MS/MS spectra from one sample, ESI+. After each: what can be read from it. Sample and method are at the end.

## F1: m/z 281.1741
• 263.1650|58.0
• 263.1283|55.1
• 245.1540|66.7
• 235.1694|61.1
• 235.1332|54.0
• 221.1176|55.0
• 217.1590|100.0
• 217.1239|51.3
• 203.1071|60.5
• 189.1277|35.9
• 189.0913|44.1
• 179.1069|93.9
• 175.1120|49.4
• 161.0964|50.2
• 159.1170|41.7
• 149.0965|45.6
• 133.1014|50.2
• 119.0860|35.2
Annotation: The ion is C16H25O4+. Estimated probability 1.00. Retention time: 4.1 min.
Peak formulas, by exact mass: 263.1650 C16H23O3+; 245.1540 C16H21O2+; 235.1694 C15H23O2+; 235.1332 C14H19O3+; 221.1176 C13H17O3+; 217.1590 C15H21O+; 217.1239 C14H17O2+; 203.1071 C13H15O2+; 189.1277 C13H17O+; 179.1069 C11H15O2+; 175.1120 C12H15O+; 161.0964 C11H13O+; 159.1170 C12H15+; 149.0965 C10H13O+; 133.1014 C10H13+; 119.0860 C9H11+

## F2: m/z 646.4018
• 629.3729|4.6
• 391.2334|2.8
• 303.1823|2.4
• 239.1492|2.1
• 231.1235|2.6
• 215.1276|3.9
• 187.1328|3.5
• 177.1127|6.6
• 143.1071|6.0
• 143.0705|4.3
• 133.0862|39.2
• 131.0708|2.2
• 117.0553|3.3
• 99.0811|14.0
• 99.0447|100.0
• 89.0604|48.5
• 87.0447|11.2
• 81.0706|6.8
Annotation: Likely formula C29H56O14 ([M+NH4]+, ion C29H60NO14+). Likely class: Carboxylic acids and derivatives. Estimated probability 0.99. Retention time: 4.1 min.
Structure candidates for C29H56O14 [M+NH4]+, most likely first: C#CCOCCOCCOCCOCCOCCOCCOCCOCCOCCOCCOCCOCCOCCO (0.21); not listed (0.79)
Peak formulas, by exact mass: 177.1127 C8H17O4+; 143.1071 C8H15O2+; 143.0705 C7H11O3+; 133.0862 C6H13O3+; 99.0811 C6H11O+; 99.0447 C5H7O2+; 89.0604 C4H9O2+; 87.0447 C4H7O2+; 81.0706 C6H9+

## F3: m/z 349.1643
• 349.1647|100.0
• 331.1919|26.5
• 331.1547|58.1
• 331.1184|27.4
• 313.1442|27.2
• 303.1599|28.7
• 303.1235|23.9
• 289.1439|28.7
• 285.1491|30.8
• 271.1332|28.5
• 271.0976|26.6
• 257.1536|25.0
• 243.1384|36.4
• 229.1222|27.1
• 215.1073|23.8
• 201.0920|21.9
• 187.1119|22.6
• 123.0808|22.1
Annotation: The ion is C19H25O6+. Estimated probability 1.00. Retention time: 4.1 min.
Peak formulas, by exact mass: 349.1647 precursor; 331.1547 C19H23O5+; 313.1442 C19H21O4+; 303.1599 C18H23O4+; 303.1235 C17H19O5+; 289.1439 C17H21O4+; 285.1491 C18H21O3+; 271.1332 C17H19O3+; 271.0976 C16H15O4+; 257.1536 C17H21O2+; 243.1384 C16H19O2+; 215.1073 C14H15O2+; 201.0920 C13H13O2+; 187.1119 C13H15O+; 123.0808 C8H11O+

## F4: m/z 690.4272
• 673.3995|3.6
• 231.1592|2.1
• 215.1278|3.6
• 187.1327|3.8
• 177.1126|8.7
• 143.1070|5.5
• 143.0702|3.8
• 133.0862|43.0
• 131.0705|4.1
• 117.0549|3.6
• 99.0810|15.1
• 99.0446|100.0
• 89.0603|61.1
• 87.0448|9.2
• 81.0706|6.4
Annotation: Likely formula C31H60O15 ([M+NH4]+, ion C31H64NO15+). Likely class: Organooxygen compounds. Estimated probability 0.99. Retention time: 4.1 min.
Structure candidates for C31H60O15 [M+NH4]+, most likely first: C#CCOCCOCCOCCOCCOCCOCCOCCOCCOCCOCCOCCOCCOCCOCCO (0.19); C=CC(=O)OCCOCCOCCOCCOCCOCCOCCOCCOCCOCCOCCOCCOCCOCC (0.06); not listed (0.75)
Peak formulas, by exact mass: 177.1126 C8H17O4+; 143.1070 C8H15O2+; 133.0862 C6H13O3+; 131.0705 C6H11O3+; 99.0810 C6H11O+; 99.0446 C5H7O2+; 89.0603 C4H9O2+; 87.0448 C4H7O2+; 81.0706 C6H9+

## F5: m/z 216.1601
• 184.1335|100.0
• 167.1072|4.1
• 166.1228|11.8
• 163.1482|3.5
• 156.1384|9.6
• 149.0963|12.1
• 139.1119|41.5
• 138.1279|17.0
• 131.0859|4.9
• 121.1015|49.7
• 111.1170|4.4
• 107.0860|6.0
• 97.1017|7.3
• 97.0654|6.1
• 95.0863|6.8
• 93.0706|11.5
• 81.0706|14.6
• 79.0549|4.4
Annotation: Likely formula C11H21NO3 ([M+H]+, ion C11H22NO3+). Estimated probability 1.00. Retention time: 4.1 min.
Peak formulas, by exact mass: 184.1335 C10H18NO2+; 167.1072 C10H15O2+; 166.1228 C10H16NO+; 156.1384 C9H18NO+; 149.0963 C10H13O+; 139.1119 C9H15O+; 138.1279 C9H16N+; 131.0859 C10H11+; 121.1015 C9H13+; 111.1170 C8H15+; 107.0860 C8H11+; 97.1017 C7H13+; 97.0654 C6H9O+; 95.0863 C7H11+; 93.0706 C7H9+; 81.0706 C6H9+; 79.0549 C6H7+

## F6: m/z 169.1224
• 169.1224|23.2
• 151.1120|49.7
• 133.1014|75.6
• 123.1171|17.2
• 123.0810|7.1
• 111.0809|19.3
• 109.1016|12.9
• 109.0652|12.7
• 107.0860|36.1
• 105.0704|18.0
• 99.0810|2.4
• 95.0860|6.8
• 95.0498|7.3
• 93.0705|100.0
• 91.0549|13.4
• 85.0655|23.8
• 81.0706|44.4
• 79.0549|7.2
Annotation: The ion is C10H17O2+. Estimated probability 1.00. Retention time: 4.2 min.
Peak formulas, by exact mass: 169.1224 precursor; 151.1120 C10H15O+; 133.1014 C10H13+; 123.1171 C9H15+; 123.0810 C8H11O+; 111.0809 C7H11O+; 109.1016 C8H13+; 109.0652 C7H9O+; 107.0860 C8H11+; 105.0704 C8H9+; 95.0860 C7H11+; 95.0498 C6H7O+; 93.0705 C7H9+; 91.0549 C7H7+; 85.0655 C5H9O+; 81.0706 C6H9+; 79.0549 C6H7+

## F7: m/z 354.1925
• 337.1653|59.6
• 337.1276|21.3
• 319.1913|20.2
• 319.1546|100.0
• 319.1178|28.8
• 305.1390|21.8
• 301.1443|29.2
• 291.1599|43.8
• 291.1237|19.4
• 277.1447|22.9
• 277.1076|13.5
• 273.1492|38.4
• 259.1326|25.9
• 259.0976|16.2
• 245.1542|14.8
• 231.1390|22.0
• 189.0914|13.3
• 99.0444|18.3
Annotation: Likely formula C18H24O6 ([M+NH4]+, ion C18H28NO6+). Estimated probability 0.98. Retention time: 4.2 min.
Peak formulas, by exact mass: 337.1653 C18H25O6+; 319.1546 C18H23O5+; 305.1390 C17H21O5+; 301.1443 C18H21O4+; 291.1599 C17H23O4+; 291.1237 C16H19O5+; 277.1447 C16H21O4+; 277.1076 C15H17O5+; 273.1492 C17H21O3+; 259.0976 C15H15O4+; 245.1542 C16H21O2+; 231.1390 C15H19O2+; 189.0914 C12H13O2+; 99.0444 C5H7O2+

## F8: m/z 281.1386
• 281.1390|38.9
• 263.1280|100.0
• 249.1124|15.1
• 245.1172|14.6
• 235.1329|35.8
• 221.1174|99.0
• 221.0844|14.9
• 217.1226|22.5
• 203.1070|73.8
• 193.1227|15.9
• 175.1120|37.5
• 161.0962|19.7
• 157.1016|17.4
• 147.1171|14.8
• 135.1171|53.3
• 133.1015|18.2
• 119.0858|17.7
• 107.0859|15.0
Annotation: The ion is C15H21O5+. Estimated probability 1.00. Retention time: 4.2 min.
Peak formulas, by exact mass: 281.1390 precursor; 263.1280 C15H19O4+; 249.1124 C14H17O4+; 245.1172 C15H17O3+; 235.1329 C14H19O3+; 221.1174 C13H17O3+; 217.1226 C14H17O2+; 203.1070 C13H15O2+; 193.1227 C12H17O2+; 175.1120 C12H15O+; 161.0962 C11H13O+; 157.1016 C12H13+; 147.1171 C11H15+; 135.1171 C10H15+; 133.1015 C10H13+; 119.0858 C9H11+; 107.0859 C8H11+

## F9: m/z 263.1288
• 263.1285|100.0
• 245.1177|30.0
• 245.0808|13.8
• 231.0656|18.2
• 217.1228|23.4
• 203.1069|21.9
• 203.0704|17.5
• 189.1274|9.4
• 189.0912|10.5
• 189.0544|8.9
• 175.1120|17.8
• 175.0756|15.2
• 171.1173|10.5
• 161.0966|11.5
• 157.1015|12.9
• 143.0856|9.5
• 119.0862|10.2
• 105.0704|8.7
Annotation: The ion is C15H19O4+. Estimated probability 1.00. May be an in-source fragment of F8. Retention time: 4.2 min.
Peak formulas, by exact mass: 263.1285 precursor; 245.1177 C15H17O3+; 217.1228 C14H17O2+; 203.1069 C13H15O2+; 203.0704 C12H11O3+; 189.1274 C13H17O+; 189.0912 C12H13O2+; 175.1120 C12H15O+; 175.0756 C11H11O2+; 171.1173 C13H15+; 161.0966 C11H13O+; 157.1015 C12H13+; 143.0856 C11H11+; 119.0862 C9H11+; 105.0704 C8H9+

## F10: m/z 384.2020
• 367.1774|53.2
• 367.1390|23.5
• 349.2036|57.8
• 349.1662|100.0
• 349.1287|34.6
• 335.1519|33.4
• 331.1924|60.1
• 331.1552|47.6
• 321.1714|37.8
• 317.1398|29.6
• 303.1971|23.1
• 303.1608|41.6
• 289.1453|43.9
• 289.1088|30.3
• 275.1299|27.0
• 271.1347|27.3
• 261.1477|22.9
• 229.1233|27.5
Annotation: Likely formula C19H26O7 ([M+NH4]+, ion C19H30NO7+). Estimated probability 0.95. Retention time: 4.2 min.
Peak formulas, by exact mass: 367.1774 C19H27O7+; 349.1662 C19H25O6+; 335.1519 C18H23O6+; 331.1552 C19H23O5+; 321.1714 C18H25O5+; 317.1398 C18H21O5+; 303.1608 C18H23O4+; 289.1453 C17H21O4+; 289.1088 C16H17O5+; 275.1299 C16H19O4+; 271.1347 C17H19O3+

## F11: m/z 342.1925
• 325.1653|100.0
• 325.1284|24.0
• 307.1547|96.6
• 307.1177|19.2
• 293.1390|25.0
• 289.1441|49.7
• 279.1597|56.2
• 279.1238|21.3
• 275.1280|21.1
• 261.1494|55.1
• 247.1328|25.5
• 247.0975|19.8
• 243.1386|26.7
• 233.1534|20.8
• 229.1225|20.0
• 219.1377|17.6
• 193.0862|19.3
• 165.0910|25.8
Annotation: Likely formula C17H24O6 ([M+NH4]+, ion C17H28NO6+). Estimated probability 0.97. Retention time: 4.2 min.
Peak formulas, by exact mass: 325.1653 C17H25O6+; 307.1547 C17H23O5+; 293.1390 C16H21O5+; 289.1441 C17H21O4+; 279.1597 C16H23O4+; 279.1238 C15H19O5+; 275.1280 C16H19O4+; 261.1494 C16H21O3+; 247.0975 C14H15O4+; 243.1386 C16H19O2+; 229.1225 C15H17O2+; 193.0862 C11H13O3+; 165.0910 C10H13O2+

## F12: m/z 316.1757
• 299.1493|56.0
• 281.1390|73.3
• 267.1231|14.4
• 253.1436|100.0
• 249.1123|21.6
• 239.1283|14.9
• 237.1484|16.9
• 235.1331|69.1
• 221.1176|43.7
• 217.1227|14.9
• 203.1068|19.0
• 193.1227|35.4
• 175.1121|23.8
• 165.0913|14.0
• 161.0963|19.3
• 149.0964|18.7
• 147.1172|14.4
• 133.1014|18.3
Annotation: Likely formula C15H22O6 ([M+NH4]+, ion C15H26NO6+). Estimated probability 0.99. Retention time: 4.3 min.
Structure candidates for C15H22O6 [M+NH4]+, most likely first: CC1CCC2C(C)C(=O)OC3OC4(C)OOC32C1CC4O (0.04); Pseudo-anisatin, CC1CC(O)C2(O)C13CC(=O)OCC2(C)C(C)(O)C(=O)C3 (0.04); CC(=O)C1CCC(C)C2CCC3(C)OOC12C(OC=O)O3 (0.03); not listed (0.89)
Peak formulas, by exact mass: 299.1493 C15H23O6+; 281.1390 C15H21O5+; 267.1231 C14H19O5+; 253.1436 C14H21O4+; 249.1123 C14H17O4+; 239.1283 C13H19O4+; 235.1331 C14H19O3+; 221.1176 C13H17O3+; 217.1227 C14H17O2+; 203.1068 C13H15O2+; 193.1227 C12H17O2+; 175.1121 C12H15O+; 165.0913 C10H13O2+; 161.0963 C11H13O+; 149.0964 C10H13O+; 147.1172 C11H15+; 133.1014 C10H13+

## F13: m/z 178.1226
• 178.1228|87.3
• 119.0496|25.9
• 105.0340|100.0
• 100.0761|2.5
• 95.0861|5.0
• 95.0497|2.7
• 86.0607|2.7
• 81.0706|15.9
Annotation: The ion is C11H16NO+. Estimated probability 1.00. Retention time: 4.3 min.
Peak formulas, by exact mass: 178.1228 precursor; 119.0496 C8H7O+; 105.0340 C7H5O+; 95.0861 C7H11+; 81.0706 C6H9+

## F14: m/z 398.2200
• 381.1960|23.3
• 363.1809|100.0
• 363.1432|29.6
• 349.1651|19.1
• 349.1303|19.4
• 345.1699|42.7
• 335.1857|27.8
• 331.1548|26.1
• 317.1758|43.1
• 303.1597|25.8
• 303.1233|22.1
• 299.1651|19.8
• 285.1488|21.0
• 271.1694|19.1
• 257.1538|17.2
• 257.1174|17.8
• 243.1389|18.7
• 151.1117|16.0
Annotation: Likely formula C20H28O7 ([M+NH4]+, ion C20H32NO7+). Estimated probability 0.94. Retention time: 4.3 min.
Peak formulas, by exact mass: 363.1809 C20H27O6+; 349.1651 C19H25O6+; 345.1699 C20H25O5+; 335.1857 C19H27O5+; 331.1548 C19H23O5+; 317.1758 C19H25O4+; 303.1597 C18H23O4+; 303.1233 C17H19O5+; 299.1651 C19H23O3+; 285.1488 C18H21O3+; 271.1694 C18H23O2+; 257.1538 C17H21O2+; 151.1117 C10H15O+

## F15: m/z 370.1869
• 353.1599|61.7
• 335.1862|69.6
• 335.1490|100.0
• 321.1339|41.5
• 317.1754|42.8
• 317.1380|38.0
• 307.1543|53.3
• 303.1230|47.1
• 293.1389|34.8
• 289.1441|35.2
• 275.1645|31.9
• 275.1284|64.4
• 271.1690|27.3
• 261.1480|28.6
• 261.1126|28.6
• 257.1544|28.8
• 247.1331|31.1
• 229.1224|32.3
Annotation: Likely formula C18H24O7 ([M+NH4]+, ion C18H28NO7+). Estimated probability 0.96. Retention time: 4.3 min.
Peak formulas, by exact mass: 353.1599 C18H25O7+; 335.1490 C18H23O6+; 321.1339 C17H21O6+; 307.1543 C17H23O5+; 303.1230 C17H19O5+; 293.1389 C16H21O5+; 289.1441 C17H21O4+; 275.1645 C17H23O3+; 275.1284 C16H19O4+; 261.1126 C15H17O4+; 257.1544 C17H21O2+; 247.1331 C15H19O3+; 229.1224 C15H17O2+

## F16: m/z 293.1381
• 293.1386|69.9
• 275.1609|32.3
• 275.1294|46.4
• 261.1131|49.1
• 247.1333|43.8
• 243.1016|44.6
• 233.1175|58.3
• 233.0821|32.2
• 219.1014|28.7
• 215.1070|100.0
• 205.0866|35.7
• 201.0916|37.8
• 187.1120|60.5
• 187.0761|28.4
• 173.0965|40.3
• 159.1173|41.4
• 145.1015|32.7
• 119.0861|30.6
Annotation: The ion is C16H21O5+. Estimated probability 1.00. Possibly an in-source product of F15. Retention time: 4.3 min.
Peak formulas, by exact mass: 293.1386 precursor; 275.1294 C16H19O4+; 261.1131 C15H17O4+; 247.1333 C15H19O3+; 243.1016 C15H15O3+; 233.1175 C14H17O3+; 233.0821 C13H13O4+; 215.1070 C14H15O2+; 205.0866 C12H13O3+; 201.0916 C13H13O2+; 187.1120 C13H15O+; 187.0761 C12H11O2+; 173.0965 C12H13O+; 159.1173 C12H15+; 145.1015 C11H13+; 119.0861 C9H11+

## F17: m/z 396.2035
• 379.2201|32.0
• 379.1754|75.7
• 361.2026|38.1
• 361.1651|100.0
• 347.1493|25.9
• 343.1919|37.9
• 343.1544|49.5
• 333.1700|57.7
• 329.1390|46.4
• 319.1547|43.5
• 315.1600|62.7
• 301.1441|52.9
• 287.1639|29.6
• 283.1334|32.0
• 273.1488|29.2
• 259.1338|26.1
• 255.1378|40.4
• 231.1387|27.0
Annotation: Likely formula C20H26O7 ([M+NH4]+, ion C20H30NO7+). Estimated probability 0.95. Retention time: 4.4 min.
Peak formulas, by exact mass: 379.1754 C20H27O7+; 361.1651 C20H25O6+; 347.1493 C19H23O6+; 343.1544 C20H23O5+; 333.1700 C19H25O5+; 329.1390 C19H21O5+; 319.1547 C18H23O5+; 315.1600 C19H23O4+; 301.1441 C18H21O4+; 283.1334 C18H19O3+; 273.1488 C17H21O3+; 259.1338 C16H19O3+; 231.1387 C15H19O2+

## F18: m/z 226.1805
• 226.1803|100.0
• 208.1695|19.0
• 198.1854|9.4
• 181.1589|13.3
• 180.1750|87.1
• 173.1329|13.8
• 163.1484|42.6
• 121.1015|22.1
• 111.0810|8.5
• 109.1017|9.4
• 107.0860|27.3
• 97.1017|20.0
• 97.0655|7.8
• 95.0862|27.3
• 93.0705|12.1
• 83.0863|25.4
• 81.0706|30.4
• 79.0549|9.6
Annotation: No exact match. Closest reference: Brassylic acid, O=C(O)CCCCCCCCCCCC(=O)O ([M+H-H2O]+ 227.1642), shifted by -0.9840 (+HN -O). 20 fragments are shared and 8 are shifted. Ion formula C13H24NO2+. The link is tentative. Retention time: 4.4 min.
Peak formulas, by exact mass: 226.1803 precursor; 181.1589 C12H21O+; 180.1750 C12H22N+; 173.1329 C13H17+; 163.1484 C12H19+; 121.1015 C9H13+; 111.0810 C7H11O+; 109.1017 C8H13+; 107.0860 C8H11+; 97.1017 C7H13+; 97.0655 C6H9O+; 95.0862 C7H11+; 93.0705 C7H9+; 83.0863 C6H11+; 81.0706 C6H9+; 79.0549 C6H7+

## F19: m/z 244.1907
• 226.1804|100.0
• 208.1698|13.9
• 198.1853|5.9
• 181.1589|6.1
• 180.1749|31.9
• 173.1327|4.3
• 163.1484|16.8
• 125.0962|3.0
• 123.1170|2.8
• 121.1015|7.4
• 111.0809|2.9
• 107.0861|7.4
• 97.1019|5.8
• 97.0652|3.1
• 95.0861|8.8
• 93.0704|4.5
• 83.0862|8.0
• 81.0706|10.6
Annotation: Likely formula C13H25NO3 ([M+H]+, ion C13H26NO3+). Likely class: Fatty Acyls. Estimated probability 0.98. Retention time: 4.4 min.
Structure candidates for C13H25NO3 [M+H]+, most likely first: 13-amino-13-oxotridecanoic acid, NC(=O)CCCCCCCCCCCC(=O)O (in silico) (0.21); not listed (0.79)
Peak formulas, by exact mass: 226.1804 C13H24NO2+; 208.1698 C13H22NO+; 198.1853 C12H24NO+; 181.1589 C12H21O+; 180.1749 C12H22N+; 173.1327 C13H17+; 163.1484 C12H19+; 121.1015 C9H13+; 107.0861 C8H11+; 97.1019 C7H13+; 95.0861 C7H11+; 93.0704 C7H9+; 83.0862 C6H11+; 81.0706 C6H9+

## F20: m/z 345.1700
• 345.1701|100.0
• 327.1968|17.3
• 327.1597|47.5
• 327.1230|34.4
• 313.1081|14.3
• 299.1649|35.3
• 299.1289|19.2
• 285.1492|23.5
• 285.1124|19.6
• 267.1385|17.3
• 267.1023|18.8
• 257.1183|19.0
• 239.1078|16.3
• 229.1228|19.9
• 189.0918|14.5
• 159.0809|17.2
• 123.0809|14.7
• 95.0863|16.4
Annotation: The ion is C20H25O5+. Estimated probability 0.99. Retention time: 4.4 min.
Peak formulas, by exact mass: 345.1701 precursor; 327.1597 C20H23O4+; 299.1649 C19H23O3+; 299.1289 C18H19O4+; 285.1492 C18H21O3+; 285.1124 C17H17O4+; 267.1385 C18H19O2+; 267.1023 C17H15O3+; 257.1183 C16H17O3+; 239.1078 C16H15O2+; 229.1228 C15H17O2+; 189.0918 C12H13O2+; 159.0809 C11H11O+; 123.0809 C8H11O+; 95.0863 C7H11+

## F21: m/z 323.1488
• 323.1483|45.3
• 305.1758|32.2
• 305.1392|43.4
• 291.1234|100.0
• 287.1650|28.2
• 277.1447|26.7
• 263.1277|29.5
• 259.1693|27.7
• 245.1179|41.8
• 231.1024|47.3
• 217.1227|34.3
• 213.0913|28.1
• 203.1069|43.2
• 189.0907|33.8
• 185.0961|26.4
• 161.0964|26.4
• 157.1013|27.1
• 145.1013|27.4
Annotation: Likely formula C17H22O6 ([M+H]+, ion C17H23O6+). Estimated probability 0.85. Retention time: 4.4 min.
Peak formulas, by exact mass: 323.1483 precursor; 305.1392 C17H21O5+; 291.1234 C16H19O5+; 277.1447 C16H21O4+; 263.1277 C15H19O4+; 245.1179 C15H17O3+; 231.1024 C14H15O3+; 217.1227 C14H17O2+; 213.0913 C14H13O2+; 203.1069 C13H15O2+; 185.0961 C13H13O+; 161.0964 C11H13O+; 157.1013 C12H13+; 145.1013 C11H13+

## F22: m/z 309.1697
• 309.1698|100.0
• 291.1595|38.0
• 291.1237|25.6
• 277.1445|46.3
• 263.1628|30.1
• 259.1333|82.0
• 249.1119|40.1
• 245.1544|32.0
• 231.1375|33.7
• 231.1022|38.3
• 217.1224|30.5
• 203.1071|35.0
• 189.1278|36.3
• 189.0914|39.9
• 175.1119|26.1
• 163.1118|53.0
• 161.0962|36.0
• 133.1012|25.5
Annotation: The ion is C17H25O5+. Estimated probability 1.00. Retention time: 4.4 min.
Peak formulas, by exact mass: 309.1698 precursor; 291.1595 C17H23O4+; 277.1445 C16H21O4+; 259.1333 C16H19O3+; 245.1544 C16H21O2+; 231.1022 C14H15O3+; 217.1224 C14H17O2+; 203.1071 C13H15O2+; 189.1278 C13H17O+; 189.0914 C12H13O2+; 175.1119 C12H15O+; 163.1118 C11H15O+; 161.0962 C11H13O+; 133.1012 C10H13+

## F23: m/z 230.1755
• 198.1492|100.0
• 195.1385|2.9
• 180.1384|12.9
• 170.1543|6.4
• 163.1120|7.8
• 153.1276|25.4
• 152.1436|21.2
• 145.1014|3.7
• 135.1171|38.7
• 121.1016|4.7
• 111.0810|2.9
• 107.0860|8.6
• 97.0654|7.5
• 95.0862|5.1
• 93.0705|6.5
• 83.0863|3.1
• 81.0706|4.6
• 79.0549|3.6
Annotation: Likely formula C12H23NO3 ([M+H]+, ion C12H24NO3+). Estimated probability 1.00. Retention time: 4.4 min.
Peak formulas, by exact mass: 198.1492 C11H20NO2+; 180.1384 C11H18NO+; 170.1543 C10H20NO+; 163.1120 C11H15O+; 153.1276 C10H17O+; 152.1436 C10H18N+; 135.1171 C10H15+; 121.1016 C9H13+; 107.0860 C8H11+; 97.0654 C6H9O+; 95.0862 C7H11+; 93.0705 C7H9+; 81.0706 C6H9+

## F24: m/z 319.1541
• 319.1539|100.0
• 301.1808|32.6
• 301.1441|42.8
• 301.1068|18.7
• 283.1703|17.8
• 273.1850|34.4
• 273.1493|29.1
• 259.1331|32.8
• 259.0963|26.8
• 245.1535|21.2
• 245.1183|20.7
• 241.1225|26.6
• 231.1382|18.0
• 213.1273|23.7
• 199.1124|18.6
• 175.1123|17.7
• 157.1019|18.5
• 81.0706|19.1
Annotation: The ion is C18H23O5+. Estimated probability 1.00. Retention time: 4.5 min.
Peak formulas, by exact mass: 319.1539 precursor; 301.1441 C18H21O4+; 273.1493 C17H21O3+; 259.1331 C16H19O3+; 245.1535 C16H21O2+; 245.1183 C15H17O3+; 241.1225 C16H17O2+; 231.1382 C15H19O2+; 199.1124 C14H15O+; 175.1123 C12H15O+; 157.1019 C12H13+; 81.0706 C6H9+

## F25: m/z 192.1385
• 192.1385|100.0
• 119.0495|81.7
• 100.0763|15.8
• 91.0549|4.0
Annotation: DEET, CCN(CC)C(=O)c1cccc(C)c1; C12H17NO, [M+H]+. No standard was run. Estimated probability 0.94. Retention time: 4.5 min.
Structure candidates for C12H17NO [M+H]+, most likely first: DEET, CCN(CC)C(=O)c1cccc(C)c1 (0.94); not listed (0.06)
Peak formulas, by exact mass: 192.1385 precursor; 119.0495 C8H7O+ from *C(=O)c1cccc(C)c1; 100.0763 C5H10NO+ from *C(=O)N(CC)CC; 91.0549 C7H7+ from *c1cccc(C)c1

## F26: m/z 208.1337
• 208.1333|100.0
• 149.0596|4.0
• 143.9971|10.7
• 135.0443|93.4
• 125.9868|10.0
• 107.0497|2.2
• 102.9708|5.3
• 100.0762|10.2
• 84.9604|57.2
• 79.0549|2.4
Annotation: The ion is C12H18NO2+. Estimated probability 1.00. Retention time: 4.5 min.
Peak formulas, by exact mass: 208.1333 precursor; 149.0596 C9H9O2+; 135.0443 C8H7O2+; 100.0762 C5H10NO+

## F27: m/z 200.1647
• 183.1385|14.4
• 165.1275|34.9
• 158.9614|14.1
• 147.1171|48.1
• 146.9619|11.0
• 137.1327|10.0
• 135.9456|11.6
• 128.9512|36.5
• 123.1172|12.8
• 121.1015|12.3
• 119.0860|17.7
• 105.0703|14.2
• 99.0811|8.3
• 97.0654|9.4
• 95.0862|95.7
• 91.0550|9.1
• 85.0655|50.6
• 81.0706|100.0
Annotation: The ion is C11H22NO2+. Estimated probability 0.96. Retention time: 4.5 min.
Peak formulas, by exact mass: 183.1385 C11H19O2+; 165.1275 C11H17O+; 147.1171 C11H15+; 137.1327 C10H17+; 123.1172 C9H15+; 121.1015 C9H13+; 119.0860 C9H11+; 105.0703 C8H9+; 99.0811 C6H11O+; 97.0654 C6H9O+; 95.0862 C7H11+; 91.0550 C7H7+; 85.0655 C5H9O+; 81.0706 C6H9+

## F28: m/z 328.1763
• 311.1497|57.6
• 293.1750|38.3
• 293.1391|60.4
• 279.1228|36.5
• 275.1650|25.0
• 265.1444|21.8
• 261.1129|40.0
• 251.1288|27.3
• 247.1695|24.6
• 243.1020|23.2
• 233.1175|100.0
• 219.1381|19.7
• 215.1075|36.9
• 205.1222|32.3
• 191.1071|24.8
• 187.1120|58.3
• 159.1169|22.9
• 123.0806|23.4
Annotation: Likely formula C16H22O6 ([M+NH4]+, ion C16H26NO6+). Estimated probability 0.91. Retention time: 4.5 min.
Peak formulas, by exact mass: 311.1497 C16H23O6+; 293.1391 C16H21O5+; 279.1228 C15H19O5+; 265.1444 C15H21O4+; 261.1129 C15H17O4+; 251.1288 C14H19O4+; 243.1020 C15H15O3+; 233.1175 C14H17O3+; 219.1381 C14H19O2+; 215.1075 C14H15O2+; 191.1071 C12H15O2+; 187.1120 C13H15O+; 159.1169 C12H15+; 123.0806 C8H11O+

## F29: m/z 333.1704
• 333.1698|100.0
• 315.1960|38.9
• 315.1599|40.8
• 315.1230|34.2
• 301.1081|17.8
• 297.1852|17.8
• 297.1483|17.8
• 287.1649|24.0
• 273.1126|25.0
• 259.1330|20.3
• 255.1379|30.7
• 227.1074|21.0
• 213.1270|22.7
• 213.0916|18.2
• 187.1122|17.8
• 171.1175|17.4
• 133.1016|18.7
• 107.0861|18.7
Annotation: The ion is C19H25O5+. Estimated probability 1.00. Retention time: 4.6 min.
Peak formulas, by exact mass: 333.1698 precursor; 315.1599 C19H23O4+; 287.1649 C18H23O3+; 273.1126 C16H17O4+; 259.1330 C16H19O3+; 255.1379 C17H19O2+; 227.1074 C15H15O2+; 213.0916 C14H13O2+; 187.1122 C13H15O+; 171.1175 C13H15+; 133.1016 C10H13+; 107.0861 C8H11+

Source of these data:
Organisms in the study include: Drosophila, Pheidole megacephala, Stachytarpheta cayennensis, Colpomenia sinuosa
Mass spectrometer: Q Exactive
Method: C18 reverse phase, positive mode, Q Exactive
Material: seawater dissolved organic matter
Extract: methanol (100%)
Latitude and longitude as deposited: 21.59 N, 157.95 W
Study: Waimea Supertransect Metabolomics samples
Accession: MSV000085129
